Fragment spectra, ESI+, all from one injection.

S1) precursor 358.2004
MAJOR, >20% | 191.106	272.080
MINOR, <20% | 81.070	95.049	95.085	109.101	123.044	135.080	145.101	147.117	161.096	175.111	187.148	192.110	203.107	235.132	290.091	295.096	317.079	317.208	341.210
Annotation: [M+NH4]+ of C21H24O4: Bisphenol A diglycidyl ether, CC(C)(c1ccc(OCC2CO2)cc1)c1ccc(OCC2CO2)cc1, or an isomer much like it. Class: Benzene and substituted derivatives. Eluted at 376 s.
Peaks: 235.132: C14H19O3+ loss of C7H9NO; 191.106: C12H15O2+ loss of C9H13NO2; 187.148: C14H19+ loss of C7H9NO4; 161.096: C11H13O+ loss of C10H15NO3; 145.101: C11H13+; 135.080: C9H11O+; 123.044: C7H7O2+; 109.101: C8H13+; 95.085: C7H11+; 95.049: C6H7O+; 81.070: C6H9+
Structure candidates for C21H24O4 [M+NH4]+, most likely first: Bisphenol A diglycidyl ether, CC(C)(c1ccc(OCC2CO2)cc1)c1ccc(OCC2CO2)cc1, p=0.48; CC(C)(c1ccc(O)c(CC2CO2)c1)c1ccc(O)c(CC2CO2)c1, p=0.07; CC(C)(c1ccc(OCC2CO2)cc1)c1ccc(OC2COC2)cc1, p=0.03; none of these, p=0.42

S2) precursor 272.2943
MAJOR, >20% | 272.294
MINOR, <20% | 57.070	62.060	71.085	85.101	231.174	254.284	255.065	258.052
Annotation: Ion C17H38NO+, likely [M+H]+ of C17H37NO; structure open. Eluted at 368 s.
Peaks: 272.294: precursor; 85.101: C6H13+ loss of C11H25NO; 71.085: C5H11+; 62.060: C2H8NO+; 57.070: C4H9+
Structure candidates for C17H37NO [M+H]+, most likely first: CCCCCCCCCCCCCC(C)NCCO (in silico), p=0.12; 2-pentadecoxyethanamine, CCCCCCCCCCCCCCCOCCN, p=0.10; none of these, p=0.78

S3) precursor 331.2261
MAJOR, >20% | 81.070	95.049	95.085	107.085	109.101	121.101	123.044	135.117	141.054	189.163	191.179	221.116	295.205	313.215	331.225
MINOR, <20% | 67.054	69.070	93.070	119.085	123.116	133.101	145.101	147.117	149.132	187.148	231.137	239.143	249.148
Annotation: The ion is C21H31O3+. Eluted at 372 s.
Peaks: 331.225: precursor; 313.215: C21H29O2+ loss of H2O; 295.205: C21H27O+ loss of 2 H2O; 249.148: C15H21O3+ loss of C6H10; 231.137: C15H19O2+ loss of C6H12O; 221.116: C13H17O3+ loss of C8H14; 191.179: C14H23+ loss of C7H8O3; 189.163: C14H21+ loss of C7H10O3; 187.148: C14H19+ loss of C7H12O3; 149.132: C11H17+ loss of C10H14O3; 147.117: C11H15+ loss of C10H16O3; 145.101: C11H13+ loss of C10H18O3; 141.054: C7H9O3+ loss of C14H22; 135.117: C10H15+ loss of C11H16O3; 133.101: C10H13+ loss of C11H18O3; 123.116: C9H15+; 123.044: C7H7O2+; 119.085: C9H11+; 109.101: C8H13+; 107.085: C8H11+; 95.085: C7H11+; 95.049: C6H7O+; 93.070: C7H9+; 81.070: C6H9+; 69.070: C5H9+; 67.054: C5H7+

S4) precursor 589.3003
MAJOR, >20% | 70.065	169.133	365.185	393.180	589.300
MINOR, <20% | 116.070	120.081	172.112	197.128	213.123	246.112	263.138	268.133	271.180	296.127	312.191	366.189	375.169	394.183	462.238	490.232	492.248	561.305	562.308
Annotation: Ion C33H41N4O6+, likely [M+H]+ of C33H40N4O6; structure open. Eluted at 370 s.
Peaks: 589.300: precursor; 561.305: C32H41N4O5+ loss of CO; 492.248: C28H34N3O5+ loss of C5H7NO; 462.238: C27H32N3O4+ loss of C6H9NO2; 393.180: C23H25N2O4+ loss of C10H16N2O2; 375.169: C23H23N2O3+; 365.185: C22H25N2O3+; 268.133: C17H18NO2+; 263.138: C14H19N2O3+; 246.112: C14H16NO3+; 213.123: C10H17N2O3+; 197.128: C10H17N2O2+; 172.112: C12H14N+; 169.133: C9H17N2O+; 120.081: C8H10N+; 116.070: C5H10NO2+; 70.065: C4H8N+
Structure candidates for C33H40N4O6 [M+H]+, most likely first: CC(C)C1NC(=O)C2CCCN2C(=O)C(Cc2ccccc2)NC(=O)C(Cc2ccccc2)OC(=O)C2CCCN2C1=O (in silico), p=0.21; none of these, p=0.79

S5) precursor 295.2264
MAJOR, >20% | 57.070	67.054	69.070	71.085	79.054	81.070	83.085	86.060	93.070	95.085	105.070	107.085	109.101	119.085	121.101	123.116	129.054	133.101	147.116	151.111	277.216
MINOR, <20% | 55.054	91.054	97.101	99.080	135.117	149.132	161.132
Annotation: The ion is C18H31O3+. Eluted at 372 s.
Peaks: 277.216: C18H29O2+ loss of H2O; 161.132: C12H17+ loss of C6H14O3; 151.111: C10H15O+ loss of C8H16O2; 149.132: C11H17+ loss of C7H14O3; 147.116: C11H15+ loss of C7H16O3; 135.117: C10H15+ loss of C8H16O3; 133.101: C10H13+ loss of C8H18O3; 129.054: C6H9O3+ loss of C12H22; 123.116: C9H15+ loss of C9H16O3; 119.085: C9H11+ loss of C9H20O3; 109.101: C8H13+ loss of C10H18O3; 107.085: C8H11+ loss of C10H20O3; 105.070: C8H9+ loss of C10H22O3; 99.080: C6H11O+ loss of C12H20O2; 97.101: C7H13+ loss of C11H18O3; 95.085: C7H11+; 93.070: C7H9+; 91.054: C7H7+; 83.085: C6H11+; 81.070: C6H9+; 79.054: C6H7+; 71.085: C5H11+; 69.070: C5H9+; 67.054: C5H7+; 57.070: C4H9+; 55.054: C4H7+

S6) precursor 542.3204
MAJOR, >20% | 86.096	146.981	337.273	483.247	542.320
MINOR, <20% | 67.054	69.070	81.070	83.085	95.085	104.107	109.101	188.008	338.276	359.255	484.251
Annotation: Ion C26H50NNaO7P+, likely [M+Na]+ of C26H50NO7P; structure open. Class: Glycerophospholipids. Eluted at 369 s.
Peaks: 542.320: precursor; 483.247: C23H41NaO7P+ loss of C3H9N; 359.255: C21H36NaO3+ loss of C5H14NO4P; 337.273: C21H37O3+; 146.981: C2H5NaO4P+; 109.101: C8H13+; 95.085: C7H11+; 86.096: C5H12N+; 83.085: C6H11+; 81.070: C6H9+; 69.070: C5H9+; 67.054: C5H7+

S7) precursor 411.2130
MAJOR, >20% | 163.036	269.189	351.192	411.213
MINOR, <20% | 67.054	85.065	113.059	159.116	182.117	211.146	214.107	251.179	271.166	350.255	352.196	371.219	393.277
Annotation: Ion C23H32NaO5+, likely [M+Na]+ of C23H32O5; structure open. Eluted at 375 s.
Peaks: 411.213: precursor; 351.192: C21H28NaO3+ loss of C2H4O2; 271.166: C16H24NaO2+ loss of C7H8O3; 269.189: C19H25O+ loss of C4H7NaO4; 163.036: C7H8NaO3+; 113.059: C6H9O2+; 85.065: C5H9O+

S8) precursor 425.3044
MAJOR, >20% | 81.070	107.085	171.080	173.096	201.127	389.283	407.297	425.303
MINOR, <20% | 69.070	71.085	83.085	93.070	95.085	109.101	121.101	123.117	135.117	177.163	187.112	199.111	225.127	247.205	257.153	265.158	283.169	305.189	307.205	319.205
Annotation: Best ion formula, uncertain: C28H41O3+. Eluted at 371 s.
Peaks: 425.303: precursor; 389.283: C28H37O+ loss of 2 H2O; 307.205: C22H27O+ loss of C6H14O2; 283.169: C19H23O2+ loss of C9H18O; 265.158: C19H21O+ loss of C9H20O2; 257.153: C17H21O2+ loss of C11H20O; 247.205: C17H27O+ loss of C11H14O2; 225.127: C16H17O+; 201.127: C14H17O+; 199.111: C14H15O+; 187.112: C13H15O+; 177.163: C13H21+; 173.096: C12H13O+; 171.080: C12H11O+; 135.117: C10H15+; 123.117: C9H15+; 109.101: C8H13+; 107.085: C8H11+; 95.085: C7H11+; 93.070: C7H9+; 83.085: C6H11+; 81.070: C6H9+; 71.085: C5H11+; 69.070: C5H9+

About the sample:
Organism or sample type: Alternaria
Instrument: Q Exactive
Method: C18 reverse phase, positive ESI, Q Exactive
Extract: ethyl acetate
Material: fungal culture extract
Time: 3 weeks
Study: Chemical and Genetic Fungal Diversity
Keywords: LCMS, ALTERNARIA
